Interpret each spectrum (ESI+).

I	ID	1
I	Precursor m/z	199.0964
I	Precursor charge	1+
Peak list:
(69.0699 100) = C5H9+
(181.0857 99) = C10H13O3+ (loss of H2O)
(83.0854 74) = C6H11+
(95.0490 69) = C6H7O+
(139.0389 67) = C7H7O3+ (loss of C3H8O)
(81.0699 51) = C6H9+
(95.0855 49) = C7H11+
(97.1011 46) = C7H13+
(55.0545 46) = C4H7+
(71.0491 45) = C4H7O+
(93.0699 45) = C7H9+
(57.0701 45) = C4H9+
(171.0651 43) = C8H11O4+ (loss of C2H4)
(135.0804 41) = C9H11O+ (loss of CH2O2 + H2O)
(74.0964 39)
(107.0854 39) = C8H11+ (loss of C2H4O4)
(99.0441 38) = C5H7O2+
(153.0908 37) = C9H13O2+ (loss of CH2O2)
(97.0648 36) = C6H9O+
(139.0751 36) = C8H11O2+ (loss of C2H4O2)
(85.0648 36) = C5H9O+
(163.1483 35)
(163.0751 34) = C10H11O2+ (loss of 2 H2O)
(111.0441 33) = C6H7O2+ (loss of C4H8O2)
(121.1012 33) = C9H13+ (loss of CH2O4)
(156.0414 33) = C7H8O4+•
(111.0804 32) = C7H11O+ (loss of C3H4O3)
(140.0468 31) = C7H8O3+•
(67.0543 30) = C5H7+
(71.0855 27) = C5H11+
(111.1167 27) = C8H15+ (loss of C2O4)
(83.0490 23) = C5H7O+
(99.0805 22) = C6H11O+
(199.0955 21) = precursor
(57.0337 20) = C3H5O+
(181.1583 20)
-> Likely formula C10H14O4 ([M+H]+, ion C10H15O4+). Retention 0.2 min.

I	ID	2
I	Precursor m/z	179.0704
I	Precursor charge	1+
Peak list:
(147.0439 100) = C9H7O2+ (loss of CH4O)
(179.0711 71) = precursor
(73.0284 53) = C3H5O2+
(161.0596 51) = C10H9O2+ (loss of H2O)
(157.0177 50)
(119.0491 29) = C8H7O+ (loss of C2H4O2)
(55.0181 27) = C3H3O+
(133.0648 18) = C9H9O+ (loss of CH2O2)
(166.0290 15)
(105.0334 15) = C7H5O+ (loss of C3H6O2)
(85.0283 15) = C4H5O2+ (loss of C6H6O)
(105.0698 11) = C8H9+ (loss of C2H2O3)
(155.9745 10)
(91.0541 8) = C7H7+ (loss of C3H4O3)
(127.0388 8) = C6H7O3+ (loss of C4H4)
(132.0808 7)
(137.0596 7) = C8H9O2+ (loss of C2H2O)
(151.0755 7) = C9H11O2+ (loss of CO)
(89.0597 7)
(133.1008 6)
(148.0478 6)
(148.0181 5)
(145.0492 5)
(95.0491 5) = C6H7O+ (loss of C4H4O2)
(123.0441 5) = C7H7O2+ (loss of C3H4O)
(161.0019 5)
(113.9637 5)
(128.9861 5)
(161.0953 5)
(56.9651 5)
(119.0853 5)
(87.0440 4) = C4H7O2+ (loss of C6H4O)
(95.0855 4) = C7H11+ (loss of C3O3)
(69.0335 4) = C4H5O+
(97.0284 4)
(139.0500 4)
-> Ion formula C10H11O3+; adduct and structure open. Retention 0.4 min.

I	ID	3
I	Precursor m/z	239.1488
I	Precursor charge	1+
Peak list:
(89.0596 100) = C4H9O2+
(133.0858 38) = C6H13O3+
(195.1226 9) = C8H19O5+ (loss of C2H4O)
(239.1481 8) = precursor
(163.0753 5)
(105.0333 5) = C7H5O+
(177.1120 5) = C8H17O4+ (loss of C2H6O2)
(151.0963 4)
(107.0702 3)
-> Ion formula C10H23O6+; adduct and structure open. May be an in-source fragment. Retention 0.6 min.

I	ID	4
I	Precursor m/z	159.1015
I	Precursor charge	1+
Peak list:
(97.0647 100) = C6H9O+ (loss of C2H6O2)
(141.0909 61) = C8H13O2+ (loss of H2O)
(95.0854 20) = C7H11+ (loss of CH2O2 + H2O)
(113.9636 14)
(113.0596 10) = C6H9O2+ (loss of C2H6O)
(123.0803 9) = C8H11O+ (loss of 2 H2O)
(99.0439 9) = C5H7O2+ (loss of C3H8O)
(81.0698 9) = C6H9+ (loss of C2H6O3)
(131.9742 9)
(146.9612 7)
(71.0491 6) = C4H7O+ (loss of C4H8O2)
(55.9347 6)
(128.9506 6)
(98.0680 5)
(117.9594 5)
(141.0547 4)
(135.9453 4)
(153.9557 4)
(72.9371 3)
(142.0948 3)
(90.9476 3)
(135.9699 3)
-> Likely formula C8H14O3 ([M+H]+, ion C8H15O3+). Retention 0.6 min.

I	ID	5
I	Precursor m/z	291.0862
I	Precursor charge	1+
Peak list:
(139.0389 100) = C7H7O3+
(123.0439 49) = C7H7O2+
(165.0545 16) = C9H9O3+
(147.0440 15) = C9H7O2+
(207.0647 10) = C11H11O4+ (loss of C4H4O2)
(291.0901 7)
(259.1150 5)
(140.0425 5)
(161.0596 4) = C10H9O2+
(226.9231 4)
(267.8822 4)
(179.0703 3) = C10H11O3+
-> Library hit: epicatechin; C15H14O6; [M+H]+; Oc1cc(O)c2c(c1)OC(c1ccc(O)c(O)c1)C(O)C2. Could also be 3`,4,4`,5,7-Pentahydroxyflavan (Oc1cc(O)c2c(c1)OC(c1ccc(O)c(O)c1)CC2O). Retention 0.7 min.

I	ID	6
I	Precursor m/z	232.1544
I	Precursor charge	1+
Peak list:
(208.9589 100)
(209.0400 62)
(85.0284 48) = C4H5O2+
(86.0963 43) = C5H12N+
(165.0502 42)
(191.0291 40)
(72.0808 40) = C4H10N+
(167.9507 25)
(188.1180 21)
(86.0601 20) = C4H8NO+
(232.1509 19)
(215.0891 18)
(95.0491 16) = C6H7O+
(55.0545 15) = C4H7+
(105.0335 15) = C7H5O+
(174.1275 15)
(67.0544 14) = C5H7+
(81.0700 14) = C6H9+
(190.9480 13)
(151.0753 13) = C9H11O2+ (loss of C2H11NO2)
(69.0701 12) = C5H9+
(99.0441 11) = C5H7O2+
(113.0599 11) = C6H9O2+
(209.9594 11)
(227.0501 11)
(132.0289 10) = C4H6NO4+
(60.0446 10) = C2H6NO+
(191.0464 7)
(173.0804 6) = C8H13O4+ (loss of C3H9N)
(95.0853 6) = C7H11+
(111.0806 6) = C7H11O+
(151.9765 6)
(107.0855 6) = C8H11+
(197.0801 6)
(173.0952 6)
(169.0861 5) = C9H13O3+ (loss of C2H9NO)
-> acylcarnitine; CAR 4:0; C11H21NO4; [M+H]+. Retention 0.7 min.

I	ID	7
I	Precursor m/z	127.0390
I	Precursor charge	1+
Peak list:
(127.0389 100) = precursor
(109.0284 17) = C6H5O2+ (loss of H2O)
(81.0698 15)
(81.0335 7) = C5H5O+ (loss of CH2O2)
(85.0283 6) = C4H5O2+ (loss of C2H2O)
(82.0651 5)
(109.0648 5)
(99.0804 5)
(71.0492 4) = C4H7O+ (loss of C2O2)
(83.0491 4) = C5H7O+ (loss of CO2)
(85.0647 4)
(100.0757 3)
(99.0442 3) = C5H7O2+ (loss of CO)
(55.0181 2) = C3H3O+ (loss of C3H4O2)
(79.0542 2)
(53.0389 2) = C4H5+ (loss of C2H2O3)
(57.0338 2) = C3H5O+ (loss of C3H2O2)
(67.0543 2)
(84.0443 2)
(55.0546 2) = C4H7+ (loss of C2O3)
(109.1011 2)
(110.0601 1)
(80.0493 1)
(81.0445 1)
(83.0854 1)
(69.0335 1) = C4H5O+ (loss of C2H2O2)
(108.0443 1)
(110.0318 1)
(86.0599 1)
(98.0602 1)
(71.0128 1)
(70.0652 1)
(69.0699 1)
(56.0498 1)
(97.0647 1)
(57.0701 1)
-> Ion formula C6H7O3+; adduct and structure open. Retention 0.7 min.

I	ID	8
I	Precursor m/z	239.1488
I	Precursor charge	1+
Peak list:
(89.0596 100) = C4H9O2+
(133.0858 46) = C6H13O3+
(239.1479 11) = precursor
(195.1226 6) = C8H19O5+ (loss of C2H4O)
(105.0334 5) = C7H5O+
(177.1120 5) = C8H17O4+ (loss of C2H6O2)
(151.0965 4) = C6H15O4+ (loss of C4H8O2)
(163.0751 4)
(107.0703 4)
-> Ion formula C10H23O6+; adduct and structure open. Class: Organooxygen compounds. May be an in-source fragment. Retention 0.8 min.

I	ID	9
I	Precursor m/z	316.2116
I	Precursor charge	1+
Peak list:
(316.2115 100) = precursor
(102.0913 51) = C5H12NO+
(216.1229 47) = C10H18NO4+
(149.0596 15) = C9H9O2+
(123.1167 13) = C9H15+
(176.0916 13) = C7H14NO4+
(150.0630 10)
(159.0650 9) = C7H11O4+
(115.0389 3) = C5H7O3+
(87.0440 3) = C4H7O2+
(217.1266 3)
(62.0602 3) = C2H8NO+
(85.0647 3) = C5H9O+
(81.0699 3) = C6H9+
(84.0807 3) = C5H10N+
(105.0334 2) = C7H5O+
(184.1698 2) = C11H22NO+
(218.9947 2)
(275.0207 2)
(128.1066 2)
(57.0701 2)
(293.0335 2)
(103.0946 2)
-> Likely formula C16H29NO5 ([M+H]+, ion C16H30NO5+). Retention 0.8 min.
Possible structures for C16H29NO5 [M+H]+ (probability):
COC(=O)CCC(=O)OCCN1C(C)(C)CC(O)CC1(C)C 0.44
C=C(CC(=O)OC)OOCCN1C(C)(C)CC(O)CC1(C)C 0.22
COC(=O)CCC(=O)OCCN1C(C)(C)CCC(O)C1(C)C 0.06
none of these 0.28

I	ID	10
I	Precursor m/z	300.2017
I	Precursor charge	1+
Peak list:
(89.0597 100) = C4H9O2+ from *CCOCCO
(133.0859 52) = C6H13O3+ from *CCOCCOCCO
(283.1750 52) = C12H27O7+ (loss of NH3)
(177.1120 17)
(87.0438 6) = C4H7O2+
(185.0809 6)
(239.1487 4) = C10H23O6+ from *OCCOCCOCCOCCOCCO
(284.1780 4)
(259.0256 3)
(195.1225 3)
(281.1374 3)
-> Best structure, with high confidence: Hexaethylene glycol, OCCOCCOCCOCCOCCOCCO (C12H26O7, [M+NH4]+). Class: Organooxygen compounds. Retention 0.9 min.
Possible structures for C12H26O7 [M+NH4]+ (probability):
Hexaethylene glycol, OCCOCCOCCOCCOCCOCCO 0.93
none of these 0.07

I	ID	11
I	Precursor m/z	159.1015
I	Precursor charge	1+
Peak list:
(97.0648 100) = C6H9O+ (loss of C2H6O2)
(141.0909 67) = C8H13O2+ (loss of H2O)
(95.0855 27) = C7H11+ (loss of CH2O2 + H2O)
(113.9636 23)
(81.0699 18) = C6H9+ (loss of C2H6O3)
(131.9742 15)
(123.0803 14) = C8H11O+ (loss of 2 H2O)
(99.0804 14) = C6H11O+ (loss of C2H4O2)
(99.0441 10) = C5H7O2+ (loss of C3H8O)
(55.9347 10)
(146.9612 10)
(128.9507 10)
(113.0595 8) = C6H9O2+ (loss of C2H6O)
(117.9595 8)
(71.0492 6) = C4H7O+ (loss of C4H8O2)
(153.9557 5)
(72.9371 5)
(135.9699 5)
(90.9476 5)
(135.9454 5)
(98.0681 4)
(85.0284 4)
(114.0914 4)
(142.0948 4)
(125.9608 3)
(125.0024 3)
-> Likely formula C8H14O3 ([M+H]+, ion C8H15O3+). Retention 1.0 min.

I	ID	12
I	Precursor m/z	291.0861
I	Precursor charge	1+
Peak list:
(139.0388 100) = C7H7O3+
(123.0439 47) = C7H7O2+
(165.0545 16) = C9H9O3+
(147.0439 16) = C9H7O2+
(207.0649 12) = C11H11O4+ (loss of C4H4O2)
(291.0895 7) = precursor
(226.9224 7)
(140.0421 4)
(161.0601 4) = C10H9O2+
(259.1147 4)
(179.0702 4) = C10H11O3+
(267.8813 3)
-> Neutral formula C15H14O6 ([M+H]+); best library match epicatechin, SMILES c1(O)cc(O)c2c(c1)OC(c1ccc(O)c(O)c1)C(O)C2. The isomer 3`,4,4`,5,7-Pentahydroxyflavan (Oc1cc(O)c2c(c1)OC(c1ccc(O)c(O)c1)CC2O) fits about as well. Retention 1.0 min.

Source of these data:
Source given for the study: built environment
Instrument: Q Exactive
Extract: 50% ethanol
Method: C18 positive ESI Q Exactive Plus
Setting: research building
Surface location: freezer_room_doorhandle
Material: metal surface swab
Data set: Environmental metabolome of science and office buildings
Tags: built environment
Repository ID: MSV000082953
